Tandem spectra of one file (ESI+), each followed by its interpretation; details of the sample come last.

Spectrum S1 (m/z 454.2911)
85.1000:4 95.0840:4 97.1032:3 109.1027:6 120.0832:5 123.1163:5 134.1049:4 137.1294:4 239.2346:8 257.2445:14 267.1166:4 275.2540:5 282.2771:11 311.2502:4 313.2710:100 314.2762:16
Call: Lipid: LPE 16:0 (C21H44NO7P, [M+H]+). Elutes at 6.7 min.
Peak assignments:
  85.1000 = C6H13+
  123.1163 = C9H15+

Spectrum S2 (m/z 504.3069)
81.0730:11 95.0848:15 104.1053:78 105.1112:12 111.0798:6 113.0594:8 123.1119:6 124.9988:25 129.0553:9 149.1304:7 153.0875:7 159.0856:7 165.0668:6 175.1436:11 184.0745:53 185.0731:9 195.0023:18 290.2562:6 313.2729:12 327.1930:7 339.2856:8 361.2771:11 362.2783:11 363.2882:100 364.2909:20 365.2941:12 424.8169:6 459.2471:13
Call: Composition C25H47NO7P+; not identified further. Likely class: Glycerophospholipids. Elutes at 6.7 min.
Peak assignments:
  95.0848 = C7H11+
  111.0798 = C7H11O+
  113.0594 = C6H9O2+
  124.9988 = C2H6O4P+
  129.0553 = C6H9O3+
  165.0668 = C6H14O3P+
  184.0745 = C12H10NO+
  313.2729 = C19H37O3+ (C6H10NO4P lost)
  327.1930 = C14H32O6P+ (C11H15NO lost)
  363.2882 = C23H39O3+ (C2H8NO4P lost)

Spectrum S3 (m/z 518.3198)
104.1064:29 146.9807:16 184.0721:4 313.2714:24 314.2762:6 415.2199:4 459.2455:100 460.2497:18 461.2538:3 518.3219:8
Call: Lipid LPC 16:0 (C24H50NO7P, [M+Na]+); chains and positions are not fixed. Elutes at 6.8 min.
Peak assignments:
  104.1064 = C5H14NO+
  146.9807 = C2H5NaO4P+
  415.2199 = C19H37NaO6P+ (C5H13NO lost)
  459.2455 = C21H41NaO7P+ (C3H9N lost)
  518.3219 = C24H50NNaO7P+ (precursor)

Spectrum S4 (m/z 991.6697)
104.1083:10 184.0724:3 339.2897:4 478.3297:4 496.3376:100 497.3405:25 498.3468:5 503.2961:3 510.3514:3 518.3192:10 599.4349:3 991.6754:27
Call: Composition C48H101N2O14P2+; not identified further. Likely class: Glycerophospholipids. Elutes at 6.8 min.
Peak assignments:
  496.3376 = C24H51NO7P+
  991.6754 = C48H101N2O14P2+ (precursor)

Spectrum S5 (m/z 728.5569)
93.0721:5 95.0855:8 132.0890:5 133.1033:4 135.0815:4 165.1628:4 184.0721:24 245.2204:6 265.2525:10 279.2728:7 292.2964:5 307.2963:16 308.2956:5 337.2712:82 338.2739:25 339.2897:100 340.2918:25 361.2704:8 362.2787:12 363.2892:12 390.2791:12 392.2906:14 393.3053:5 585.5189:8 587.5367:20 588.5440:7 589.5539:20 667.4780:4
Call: Composition C41H79NO7P+; not identified further. Likely class: Glycerophospholipids. Elutes at 6.9 min.
Peak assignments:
  95.0855 = C7H11+
  165.1628 = C12H21+
  184.0721 = C5H15NO4P+
  265.2525 = C18H33O+
  339.2897 = C21H39O3+
  363.2892 = C23H39O3+
  390.2791 = C27H36NO+
  392.2906 = C20H43NO4P+
  587.5367 = C39H71O3+ (C2H8NO4P lost)
  589.5539 = C39H73O3+ (C2H6NO4P lost)

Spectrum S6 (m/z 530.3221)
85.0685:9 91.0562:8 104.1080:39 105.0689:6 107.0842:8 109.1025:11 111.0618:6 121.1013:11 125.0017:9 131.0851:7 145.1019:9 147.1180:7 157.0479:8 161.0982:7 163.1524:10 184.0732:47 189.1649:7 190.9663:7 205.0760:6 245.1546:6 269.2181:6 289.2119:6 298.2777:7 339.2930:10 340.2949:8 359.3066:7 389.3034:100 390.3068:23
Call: Composition C27H49NO7P+; not identified further. Likely class: Glycerophospholipids. Elutes at 6.9 min.
Peak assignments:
  105.0689 = C8H9+
  121.1013 = C9H13+
  131.0851 = C10H11+
  184.0732 = C5H15NO4P+
  389.3034 = C25H41O3+ (C2H8NO4P lost)

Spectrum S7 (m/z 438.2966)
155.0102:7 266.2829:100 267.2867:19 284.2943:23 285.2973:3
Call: [M+H]+ of LPE O-16:1, C21H44NO6P; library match, given at the level the spectrum supports. The chain is known only by its carbons and double bonds. Belongs to ether lysophosphatidylethanolamine. Elutes at 7.0 min.
Peak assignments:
  155.0102 = C3H8O5P+
  266.2829 = C18H36N+ (C3H9O6P lost)
  284.2943 = C18H38NO+ (C3H7O5P lost)

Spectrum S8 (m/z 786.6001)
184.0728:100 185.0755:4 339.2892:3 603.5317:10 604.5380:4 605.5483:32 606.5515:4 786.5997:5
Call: phosphatidylcholine; PC 36:2; C44H84NO8P; [M+H]+. Sum composition; the individual chains are not resolved. Elutes at 7.0 min.
Peak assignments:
  184.0728 = C5H15NO4P+
  603.5317 = C39H71O4+ (C5H14NO4P lost)
  605.5483 = C39H73O4+ (C5H12NO4P lost)
  786.5997 = C44H85NO8P+ (precursor)

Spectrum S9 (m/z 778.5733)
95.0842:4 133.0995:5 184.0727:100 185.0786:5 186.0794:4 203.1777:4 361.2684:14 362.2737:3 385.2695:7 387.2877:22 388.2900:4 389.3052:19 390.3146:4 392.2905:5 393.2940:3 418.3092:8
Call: Composition C45H81NO7P+; not identified further. Likely class: Glycerophospholipids. Elutes at 7.0 min.
Peak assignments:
  184.0727 = C5H15NO4P+
  385.2695 = C18H42O6P+
  387.2877 = C25H39O3+
  389.3052 = C25H41O3+
  392.2905 = C20H43NO4P+
  418.3092 = C29H40NO+

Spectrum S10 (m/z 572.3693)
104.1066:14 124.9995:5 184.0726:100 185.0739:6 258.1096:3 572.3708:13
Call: Lipid: LPC 22:4 (C30H54NO7P, [M+H]+). Elutes at 7.0 min.
Peak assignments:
  104.1066 = C5H14NO+
  124.9995 = C2H6O4P+
  184.0726 = C5H15NO4P+
  572.3708 = C30H55NO7P+ (precursor)

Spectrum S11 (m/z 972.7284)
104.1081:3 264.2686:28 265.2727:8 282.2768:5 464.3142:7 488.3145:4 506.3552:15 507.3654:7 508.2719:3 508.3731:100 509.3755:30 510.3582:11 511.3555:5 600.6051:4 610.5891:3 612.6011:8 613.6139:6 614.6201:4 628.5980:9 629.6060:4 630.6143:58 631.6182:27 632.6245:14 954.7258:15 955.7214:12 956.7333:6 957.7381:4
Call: Lipid Hex2Cer 42:2;O2 (C54H101NO13, [M+H]+); chains and positions are not fixed. Elutes at 7.1 min.
Peak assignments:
  264.2686 = C18H34N+
  464.3142 = C30H42NO3+
  506.3552 = C37H46O+•
  507.3654 = C30H51O6+
  508.3731 = C30H52O6+•
  510.3582 = C32H48NO4+
  511.3555 = C36H47O2+
  600.6051 = C41H78NO+
  630.6143 = C42H80NO2+
  954.7258 = C54H100NO12+ (H2O lost)

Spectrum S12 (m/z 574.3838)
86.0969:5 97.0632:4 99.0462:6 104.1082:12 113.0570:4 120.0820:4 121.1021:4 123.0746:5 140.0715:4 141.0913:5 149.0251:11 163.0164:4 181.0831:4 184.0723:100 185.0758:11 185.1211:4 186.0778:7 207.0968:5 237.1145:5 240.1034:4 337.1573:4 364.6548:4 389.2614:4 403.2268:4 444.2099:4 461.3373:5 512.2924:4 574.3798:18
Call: LPC 22:3, C30H56NO7P, [M+H]+; lysophosphatidylcholine by its class-specific fragments. Elutes at 7.4 min.
Peak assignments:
  86.0969 = C5H12N+
  141.0913 = C8H13O2+
  184.0723 = C5H15NO4P+
  461.3373 = C25H50O5P+ (C5H7NO2 lost)
  574.3798 = C30H57NO7P+ (precursor)

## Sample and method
Organism or sample type: Homo sapiens
Mass spectrometer: maXis
Study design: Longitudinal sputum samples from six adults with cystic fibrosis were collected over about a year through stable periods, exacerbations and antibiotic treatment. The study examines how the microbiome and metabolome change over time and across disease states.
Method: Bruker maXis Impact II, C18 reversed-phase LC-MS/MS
Material: sputum
Clinical group: cystic fibrosis
Extract: ethyl acetate and methanol
Data set: Longitudinal CF Sputum Samples
